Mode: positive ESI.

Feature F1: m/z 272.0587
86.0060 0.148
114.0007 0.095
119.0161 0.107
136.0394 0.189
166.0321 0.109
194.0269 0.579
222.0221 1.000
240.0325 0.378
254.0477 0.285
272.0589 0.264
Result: Ion C11H14NO5S+, likely [M+H]+ of C11H13NO5S; structure open. Estimated probability 0.88. RT 1.9 min.
Peak formulas, by exact mass: 272.0589 C11H14NO5S+ precursor; 254.0477 C11H12NO4S+ (loss of H2O); 240.0325 C10H10NO4S+ (loss of CH4O); 222.0221 C10H8NO3S+ (loss of CH6O2); 194.0269 C9H8NO2S+ (loss of C2H6O3); 166.0321 C8H8NOS+; 136.0394 C7H6NO2+; 119.0161 C4H7O2S+; 114.0007 C4H4NOS+; 86.0060 C3H4NS+

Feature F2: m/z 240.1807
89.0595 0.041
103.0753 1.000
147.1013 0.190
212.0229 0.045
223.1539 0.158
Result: Tetraglyme, COCCOCCOCCOCCOC; C10H22O5, [M+NH4]+. No standard was run. Class: Organooxygen compounds. Estimated probability 0.97. RT 2.0 min.
Possible structures for C10H22O5 [M+NH4]+ (probability): 97% Tetraglyme, COCCOCCOCCOCCOC; 3% none of these
Peak formulas, by exact mass: 223.1539 C10H23O5+ (loss of NH3); 147.1013 C7H15O3+ (*CCOCCOCCOC); 103.0753 C5H11O2+ (*CCOCCOC); 89.0595 C4H9O2+ (*COCCOC)

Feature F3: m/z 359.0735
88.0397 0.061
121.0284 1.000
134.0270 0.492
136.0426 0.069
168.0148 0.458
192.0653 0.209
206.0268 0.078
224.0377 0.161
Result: Ion C14H19N2O5S2+, likely [M+H]+ of C14H18N2O5S2; structure open. Estimated probability 0.97. RT 2.0 min.
Peak formulas, by exact mass: 224.0377 C10H10NO3S+; 206.0268 C10H8NO2S+; 192.0653 C10H10NO3+; 168.0148 C4H10NO2S2+; 136.0426 C4H10NO2S+; 134.0270 C4H8NO2S+; 121.0284 C7H5O2+; 88.0397 C3H6NO2+

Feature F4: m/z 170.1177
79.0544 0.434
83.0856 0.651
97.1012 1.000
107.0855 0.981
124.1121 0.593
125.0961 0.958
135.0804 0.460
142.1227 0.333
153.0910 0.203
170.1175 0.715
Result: The ion is C9H16NO2+. Estimated probability 1.00. RT 2.1 min.
Peak formulas, by exact mass: 170.1175 C9H16NO2+ precursor; 153.0910 C9H13O2+ (loss of NH3); 142.1227 C8H16NO+ (loss of CO); 135.0804 C9H11O+ (loss of H2O + NH3); 125.0961 C8H13O+ (loss of CH3NO); 124.1121 C8H14N+ (loss of CH2O2); 107.0855 C8H11+ (loss of CH5NO2); 97.1012 C7H13+ (loss of C2H3NO2); 83.0856 C6H11+ (loss of C3H5NO2); 79.0544 C6H7+ (loss of C3H9NO2)

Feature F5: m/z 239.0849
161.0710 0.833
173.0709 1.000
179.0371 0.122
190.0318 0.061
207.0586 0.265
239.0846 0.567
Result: Ion C11H15N2O2S+, likely [M+H]+ of C11H14N2O2S; structure open. Estimated probability 0.88. RT 2.1 min.
Peak formulas, by exact mass: 239.0846 C11H15N2O2S+ precursor; 207.0586 C10H11N2OS+ (loss of CH4O); 190.0318 C10H8NOS+ (loss of CH7NO); 173.0709 C10H9N2O+ (loss of CH6OS); 161.0710 C9H9N2O+ (loss of C2H6OS)

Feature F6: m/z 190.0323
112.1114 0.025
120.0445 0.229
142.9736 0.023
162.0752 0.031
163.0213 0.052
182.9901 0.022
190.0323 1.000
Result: The ion is C10H8NOS+. May be an in-source fragment. Estimated probability 0.93. RT 2.2 min.
Peak formulas, by exact mass: 190.0323 C10H8NOS+ precursor; 163.0213 C9H7OS+ (loss of HCN); 120.0445 C7H6NO+ (loss of C3H2S)

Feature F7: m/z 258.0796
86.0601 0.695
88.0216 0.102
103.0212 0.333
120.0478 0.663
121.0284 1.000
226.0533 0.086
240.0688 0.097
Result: Ion formula probably C11H16NO4S+. Estimated probability 0.87. RT 2.3 min.
Peak formulas, by exact mass: 240.0688 C11H14NO3S+ (loss of H2O); 226.0533 C10H12NO3S+ (loss of CH4O); 121.0284 C7H5O2+; 120.0478 C4H10NOS+; 103.0212 C4H7OS+; 88.0216 C3H6NS+; 86.0601 C4H8NO+

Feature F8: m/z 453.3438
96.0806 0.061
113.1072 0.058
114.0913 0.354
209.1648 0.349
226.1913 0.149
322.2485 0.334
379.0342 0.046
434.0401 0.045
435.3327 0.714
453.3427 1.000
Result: The ion is C24H45N4O4+. Estimated probability 0.99. RT 2.3 min.
Peak formulas, by exact mass: 453.3427 C24H45N4O4+ precursor; 435.3327 C24H43N4O3+ (loss of H2O); 322.2485 C18H32N3O2+; 226.1913 C12H24N3O+; 209.1648 C12H21N2O+; 114.0913 C6H12NO+; 113.1072 C6H13N2+; 96.0806 C6H10N+

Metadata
Source: Pseudomonas
Acquired on: Q Exactive
Fraction: 3
Dataset: Fractions Pseudomonas
